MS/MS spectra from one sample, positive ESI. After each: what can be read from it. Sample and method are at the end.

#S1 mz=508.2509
110.0713|999 <C5H8N3+>
227.1136|631 <C9H15N4O3+>
86.0960|272 <C5H12N+>
508.2511|267 <C22H34N7O7+ precursor>
391.2098|118 <C18H27N6O4+>
419.2041|94 <C19H27N6O5+ (loss of C3H7NO2)>
228.1171|58
111.0744|50
209.1026|47
83.0599|40 <C4H7N2+>
84.0440|40
93.0446|32
Annotation: C22H34N7O7+; most likely C22H33N7O7 as [M+H]+. No structure assigned. Eluted at 405 s.
Ranked candidates for C22H33N7O7 [M+H]+: CCC(C)C(NC(=O)CNC(=O)C1CCC(=O)N1)C(=O)NC(Cc1cnc[nH]1)C(=O)NC(C)C(=O)O (in silico) 0.21; not listed 0.79

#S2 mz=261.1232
107.0494|999 <C7H7O+>
70.0647|738 <C4H8N+>
136.0757|531 <C8H10NO+>
188.0703|307
155.0819|225 <C7H11N2O2+>
261.1229|136 <C14H17N2O3+ precursor>
154.0741|116 <C7H10N2O2+•>
98.0596|108 <C5H8NO+>
233.1284|99 <C13H17N2O2+ (loss of CO)>
113.0721|92
91.0545|91 <C7H7+>
108.0528|82
132.0809|75
115.0535|71
Annotation: Formula C14H16N2O3, ion [M+H]+. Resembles cyclo(tyrosyl-prolyl) (O=C1C(Cc2ccc(O)cc2)N=C(O)C2CCCN12) but not peak for peak; possibly an isomer. Eluted at 405 s.

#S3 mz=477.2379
229.1549|999 <C11H21N2O3+>
70.0647|623 <C4H8N+>
214.0534|264 <C9H12NO3S+>
74.0596|260 <C3H8NO+>
249.0896|235
151.0623|226 <C6H7N4O+>
69.0330|216 <C4H5O+>
150.0550|204 <C8H8NO2+>
157.0972|164 <C7H13N2O2+>
110.0711|134 <C5H8N3+>
168.0650|129 <C8H10NO3+>
86.0960|127 <C5H12N+>
56.0491|123 <C3H6N+>
230.1575|87
Annotation: Ion formula C20H37N4O7S+; adduct and structure open. Eluted at 405 s.

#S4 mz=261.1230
107.0493|999 <C7H7O+>
70.0646|929 <C4H8N+>
136.0755|605 <C8H10NO+>
155.0814|358 <C7H11N2O2+>
188.0713|310
261.1238|169 <C14H17N2O3+ precursor>
154.0736|119 <C7H10N2O2+•>
91.0547|85 <C7H7+>
98.0598|84 <C5H8NO+>
147.0434|73 <C9H7O2+>
118.0648|70 <C8H8N+>
132.0809|70
108.0521|66
77.0382|62 <C6H5+>
Annotation: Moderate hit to cyclo(tyrosyl-prolyl), c1cc(CC2N=C(O)C3CCCN3C2=O)ccc1O; C14H16N2O3 as [M+H]+. The formula is firmer than the structure. Belongs to Organic acids and derivatives / Carboxylic acids and derivatives. Eluted at 406 s.

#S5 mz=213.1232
70.0650|999 <C4H8N+>
170.0845|245
86.0954|205
116.0750|178
89.0606|136 <C4H9O2+>
140.0501|114
55.0531|112
98.0438|109
197.1270|109
110.0720|105
65.0379|102 <C5H5+>
98.0581|95
135.0747|86
166.1023|76
Annotation: C10H17N2O3+; most likely C10H16N2O3 as [M+H]+. No structure assigned. Class: Carboxylic acids and derivatives. Eluted at 406 s.

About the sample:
Organism or sample type: Pseudomonas aeruginosa
Instrument: timsTOF Pro
Run details: method: reversed-phase C18 LC-MS, ESI positive, timsTOF Pro; medium: LB medium; material: bacterial cell pellet; strain: isolate MHH16798; extract: methanol; time: grown to OD600 about 2
Data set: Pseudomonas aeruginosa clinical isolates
Keywords: Pseudomonas aeruginosa
